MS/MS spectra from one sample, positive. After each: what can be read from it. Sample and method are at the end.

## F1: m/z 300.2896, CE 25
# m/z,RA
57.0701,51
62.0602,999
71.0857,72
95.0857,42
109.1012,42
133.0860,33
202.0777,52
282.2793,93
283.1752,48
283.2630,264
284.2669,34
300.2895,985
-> [M+H]+, C18H37NO2, CCCCCCCCCCCCCCCC(=O)NCCO, Palmitoylethanolamide [level 2] Chain isomers are possible. Retention 1601 s.
Assigned peaks: 57.0701: C4H9+; 62.0602: C2H8NO+; 71.0857: C5H11+; 95.0857: C7H11+; 109.1012: C8H13+; 282.2793: C18H36NO+ (loss of H2O); 283.2630: C18H35O2+ (loss of NH3); 300.2895: C18H38NO2+ precursor

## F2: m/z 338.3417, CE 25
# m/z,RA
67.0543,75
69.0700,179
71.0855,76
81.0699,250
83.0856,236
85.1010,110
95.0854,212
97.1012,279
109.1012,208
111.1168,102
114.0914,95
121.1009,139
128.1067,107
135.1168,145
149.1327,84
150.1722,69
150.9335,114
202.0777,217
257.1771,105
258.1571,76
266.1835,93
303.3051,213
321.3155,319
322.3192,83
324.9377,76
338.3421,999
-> Likely formula C22H43NO ([M+H]+, ion C22H44NO+). Likely class: Fatty Acyls. Confidence 0.90. Retention 1609 s.
Assigned peaks: 67.0543: C5H7+; 69.0700: C5H9+; 71.0855: C5H11+; 81.0699: C6H9+; 83.0856: C6H11+; 85.1010: C6H13+; 95.0854: C7H11+; 97.1012: C7H13+; 109.1012: C8H13+; 111.1168: C8H15+; 114.0914: C6H12NO+; 121.1009: C9H13+; 128.1067: C7H14NO+; 135.1168: C10H15+; 149.1327: C11H17+; 303.3051: C22H39+ (loss of H2O + NH3); 321.3155: C22H41O+ (loss of NH3); 338.3421: C22H44NO+ precursor

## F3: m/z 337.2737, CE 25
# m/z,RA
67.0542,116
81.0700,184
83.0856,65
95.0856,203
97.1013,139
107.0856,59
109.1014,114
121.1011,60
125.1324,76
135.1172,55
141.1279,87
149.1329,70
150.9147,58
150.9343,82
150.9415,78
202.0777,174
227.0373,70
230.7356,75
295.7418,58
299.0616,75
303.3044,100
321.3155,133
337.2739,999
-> The ion is C21H37O3+. Confidence 0.94. Retention 1610 s.
Structure candidates for C21H36O3 [M+H]+, most likely first: Pregnanetriol, CC(O)C1(O)CCC2C3CCC4CC(O)CCC4(C)C3CCC21C, p=33%; CC12CCCCC1CCC1C2CCC2(C(O)O)C(CCO)CCC12, p=5%; CC12CCCCC1CCC1C2CCC2(C)C(CC(O)(O)O)CCC12, p=4%; none of these, p=58%
Assigned peaks: 67.0542: C5H7+; 81.0700: C6H9+; 83.0856: C6H11+; 95.0856: C7H11+; 97.1013: C7H13+; 107.0856: C8H11+; 109.1014: C8H13+; 121.1011: C9H13+; 125.1324: C9H17+; 135.1172: C10H15+; 141.1279: C9H17O+; 149.1329: C11H17+; 337.2739: C21H37O3+ precursor

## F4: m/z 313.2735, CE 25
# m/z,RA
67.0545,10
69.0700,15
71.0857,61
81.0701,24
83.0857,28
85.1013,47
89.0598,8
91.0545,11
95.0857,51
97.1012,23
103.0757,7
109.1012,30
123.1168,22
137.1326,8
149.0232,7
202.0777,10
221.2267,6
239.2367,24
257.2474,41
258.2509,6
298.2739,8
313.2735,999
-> The ion is C19H37O3+. Confidence 1.00. Retention 1674 s.
Assigned peaks: 67.0545: C5H7+; 69.0700: C5H9+; 71.0857: C5H11+; 81.0701: C6H9+; 83.0857: C6H11+; 85.1013: C6H13+; 91.0545: C7H7+; 95.0857: C7H11+; 97.1012: C7H13+; 103.0757: C5H11O2+; 109.1012: C8H13+; 123.1168: C9H15+; 137.1326: C10H17+; 221.2267: C16H29+ (loss of C3H8O3); 239.2367: C16H31O+ (loss of C3H6O2); 257.2474: C16H33O2+ (loss of C3H4O); 313.2735: C19H37O3+ precursor

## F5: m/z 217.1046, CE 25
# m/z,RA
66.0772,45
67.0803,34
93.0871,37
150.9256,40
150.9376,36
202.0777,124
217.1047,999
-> Unknown. Retention 1693 s.

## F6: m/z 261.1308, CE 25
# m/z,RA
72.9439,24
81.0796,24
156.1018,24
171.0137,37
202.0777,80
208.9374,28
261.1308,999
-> No annotation. Retention 1718 s.

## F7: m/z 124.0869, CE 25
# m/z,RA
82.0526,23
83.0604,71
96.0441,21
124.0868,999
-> The ion is C6H10N3+. Confidence 1.00. Retention 1722 s.
Assigned peaks: 83.0604: C4H7N2+ (loss of C2H3N); 124.0868: C6H10N3+ precursor

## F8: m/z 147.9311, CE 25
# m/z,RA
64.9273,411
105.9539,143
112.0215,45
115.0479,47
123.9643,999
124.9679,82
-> Unassigned. Retention 1762 s.

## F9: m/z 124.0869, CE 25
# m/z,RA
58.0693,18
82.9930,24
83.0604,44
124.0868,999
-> The ion is C6H10N3+. Confidence 1.00. Retention 1799 s.
Assigned peaks: 83.0604: C4H7N2+ (loss of C2H3N); 124.0868: C6H10N3+ precursor

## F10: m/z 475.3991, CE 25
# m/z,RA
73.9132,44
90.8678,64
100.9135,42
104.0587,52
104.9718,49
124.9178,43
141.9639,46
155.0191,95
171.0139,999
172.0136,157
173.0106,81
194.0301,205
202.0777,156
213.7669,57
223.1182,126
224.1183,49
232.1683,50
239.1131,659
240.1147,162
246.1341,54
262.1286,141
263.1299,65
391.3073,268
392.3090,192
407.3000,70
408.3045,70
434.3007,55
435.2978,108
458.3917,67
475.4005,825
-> No annotation. Retention 1827 s.

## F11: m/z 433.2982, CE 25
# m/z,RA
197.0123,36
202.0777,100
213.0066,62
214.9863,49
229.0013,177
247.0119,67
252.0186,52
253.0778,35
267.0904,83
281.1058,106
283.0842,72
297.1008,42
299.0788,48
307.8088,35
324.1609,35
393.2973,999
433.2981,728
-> No confident match or formula. Retention 1844 s.

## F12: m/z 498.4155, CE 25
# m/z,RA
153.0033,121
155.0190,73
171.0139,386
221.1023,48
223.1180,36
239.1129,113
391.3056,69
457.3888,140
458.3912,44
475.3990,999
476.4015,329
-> Unassigned. Retention 1844 s.

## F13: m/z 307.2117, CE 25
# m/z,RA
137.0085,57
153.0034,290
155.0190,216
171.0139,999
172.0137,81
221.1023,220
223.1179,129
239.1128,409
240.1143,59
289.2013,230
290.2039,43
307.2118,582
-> Unknown. Retention 2311 s.

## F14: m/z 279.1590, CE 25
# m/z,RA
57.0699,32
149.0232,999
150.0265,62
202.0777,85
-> Likely formula C16H22O4 ([M+H]+, ion C16H23O4+). Confidence 0.98. Retention 2369 s.
Structure candidates for C16H22O4 [M+H]+, most likely first: Dibutyl phthalate, CCCCOC(=O)c1ccccc1C(=O)OCCCC, p=30%; Diisobutyl phthalate, CC(C)COC(=O)c1ccccc1C(=O)OCC(C)C, p=11%; none of these, p=59%
Assigned peaks: 149.0232: C8H5O3+

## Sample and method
Source: Homo sapiens
Instrument: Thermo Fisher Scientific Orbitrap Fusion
Clinical group: maternal vitamin D sufficient (25-D >45 ng/mL)
Extract: methanol
Material: breast milk
Sample metadata: vitamin d status: High; chromatography: Reversed phase; Phenomenex Luna C18 (100 mm x 1 mm, 3-micron, 100 angstrom Pore); sample source: Maternal Breast Milk MS Ionization
Title: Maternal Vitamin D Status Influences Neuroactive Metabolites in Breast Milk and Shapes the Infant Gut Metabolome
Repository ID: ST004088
